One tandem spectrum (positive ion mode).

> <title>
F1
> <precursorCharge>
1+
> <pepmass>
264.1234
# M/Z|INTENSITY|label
91.054|22|C7H7+
119.050|26|C8H7O+
136.076|100|C8H10NO+
162.055|37|C9H8NO2+
165.055|34|C9H9O3+ loss of C5H9NO
182.082|80|C9H12NO3+ loss of C5H6O
208.061|19|C10H10NO4+ loss of C4H8
264.123|4|precursor
Assignment: Composition C14H18NO4+; not identified further. Likely class: Carboxylic acids and derivatives. Confidence 1.00. It comes off at 3.5 min.

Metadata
Organism or sample type: Thalassobius
Instrument: impact II
Run details: strain: Cn-5-15; medium: agar; extract: Wet
Title: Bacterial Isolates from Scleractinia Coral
